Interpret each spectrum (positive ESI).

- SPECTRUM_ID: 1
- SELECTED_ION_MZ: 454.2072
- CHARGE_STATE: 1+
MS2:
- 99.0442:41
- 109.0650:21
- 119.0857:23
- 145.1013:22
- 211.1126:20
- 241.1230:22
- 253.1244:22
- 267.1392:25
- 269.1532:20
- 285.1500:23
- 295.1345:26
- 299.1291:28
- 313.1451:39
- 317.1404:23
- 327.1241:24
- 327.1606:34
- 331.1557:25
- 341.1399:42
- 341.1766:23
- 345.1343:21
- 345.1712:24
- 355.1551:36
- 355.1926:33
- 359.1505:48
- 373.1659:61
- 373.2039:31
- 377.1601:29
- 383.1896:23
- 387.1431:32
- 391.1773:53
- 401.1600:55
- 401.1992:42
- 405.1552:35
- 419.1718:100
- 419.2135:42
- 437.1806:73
Ion C22H32NO9+, likely [M+NH4]+ of C22H28O9; structure open. (p = 0.96). RT 389 s.

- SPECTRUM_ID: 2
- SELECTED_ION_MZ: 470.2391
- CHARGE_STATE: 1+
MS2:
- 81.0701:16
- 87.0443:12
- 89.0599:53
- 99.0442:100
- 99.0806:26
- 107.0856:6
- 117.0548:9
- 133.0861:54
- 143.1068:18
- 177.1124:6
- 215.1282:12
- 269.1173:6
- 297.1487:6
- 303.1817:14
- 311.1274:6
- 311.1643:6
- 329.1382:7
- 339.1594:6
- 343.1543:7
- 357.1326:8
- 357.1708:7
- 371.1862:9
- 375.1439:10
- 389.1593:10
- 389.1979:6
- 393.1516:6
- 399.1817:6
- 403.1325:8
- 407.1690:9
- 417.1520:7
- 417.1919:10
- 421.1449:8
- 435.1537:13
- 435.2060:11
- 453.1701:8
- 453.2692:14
Ion C23H36NO9+, likely [M+NH4]+ of C23H32O9; structure open. (p = 0.95). RT 389 s.

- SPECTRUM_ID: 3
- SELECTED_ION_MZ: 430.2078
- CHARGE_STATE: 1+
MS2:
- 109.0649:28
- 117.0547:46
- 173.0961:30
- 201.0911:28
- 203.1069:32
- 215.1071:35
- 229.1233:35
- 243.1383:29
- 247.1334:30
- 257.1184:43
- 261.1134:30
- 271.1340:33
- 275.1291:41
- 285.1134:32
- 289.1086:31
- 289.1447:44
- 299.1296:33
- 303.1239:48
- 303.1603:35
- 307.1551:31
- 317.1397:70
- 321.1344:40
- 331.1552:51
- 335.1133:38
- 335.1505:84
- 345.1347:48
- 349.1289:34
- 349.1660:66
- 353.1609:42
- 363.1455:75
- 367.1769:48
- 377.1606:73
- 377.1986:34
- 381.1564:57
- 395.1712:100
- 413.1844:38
Ion C20H32NO9+, likely [M+NH4]+ of C20H28O9; structure open. (p = 0.98). RT 389 s.

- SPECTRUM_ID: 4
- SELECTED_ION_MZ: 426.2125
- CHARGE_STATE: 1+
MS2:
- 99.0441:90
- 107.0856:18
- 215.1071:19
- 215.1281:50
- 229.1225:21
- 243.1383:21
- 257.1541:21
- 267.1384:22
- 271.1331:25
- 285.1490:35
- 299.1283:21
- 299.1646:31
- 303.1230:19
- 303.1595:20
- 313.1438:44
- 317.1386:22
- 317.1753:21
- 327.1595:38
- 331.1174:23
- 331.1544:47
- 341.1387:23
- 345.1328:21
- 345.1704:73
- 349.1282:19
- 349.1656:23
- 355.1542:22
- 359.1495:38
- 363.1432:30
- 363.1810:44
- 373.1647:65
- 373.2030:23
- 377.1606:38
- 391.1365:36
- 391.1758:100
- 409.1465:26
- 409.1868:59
Fragments: 391.1758 C21H27O7+, 99.0441 C5H7O2+. Ion C21H32NO8+, likely [M+NH4]+ of C21H28O8; structure open. (p = 0.96). RT 389 s.

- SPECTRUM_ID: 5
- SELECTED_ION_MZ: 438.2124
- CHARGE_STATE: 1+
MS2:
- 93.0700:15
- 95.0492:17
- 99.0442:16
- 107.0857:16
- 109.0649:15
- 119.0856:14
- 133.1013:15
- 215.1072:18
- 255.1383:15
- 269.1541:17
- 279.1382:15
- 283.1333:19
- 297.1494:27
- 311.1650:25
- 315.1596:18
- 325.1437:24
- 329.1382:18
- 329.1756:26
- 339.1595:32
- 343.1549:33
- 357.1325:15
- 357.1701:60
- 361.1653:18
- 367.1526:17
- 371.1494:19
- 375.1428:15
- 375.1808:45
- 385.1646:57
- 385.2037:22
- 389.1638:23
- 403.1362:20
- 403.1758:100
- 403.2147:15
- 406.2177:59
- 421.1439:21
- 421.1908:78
Peaks explained: 403.1758 C22H27O7+, 385.1646 C22H25O6+, 375.1808 C21H27O6+, 357.1701 C21H25O5+. Ion C22H32NO8+, likely [M+NH4]+ of C22H28O8; structure open. (p = 0.95). RT 390 s.

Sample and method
Source given for the study: environmental samples
MS platform: Q Exactive
Study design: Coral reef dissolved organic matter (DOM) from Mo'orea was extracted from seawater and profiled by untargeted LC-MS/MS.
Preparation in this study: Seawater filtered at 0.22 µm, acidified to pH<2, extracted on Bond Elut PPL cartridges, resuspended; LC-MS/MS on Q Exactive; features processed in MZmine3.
Material: seawater DOM (PPL extract)
Setting: coral reef, Mo'orea
Method: Q Exactive LC-MS/MS, PPL extract
Study: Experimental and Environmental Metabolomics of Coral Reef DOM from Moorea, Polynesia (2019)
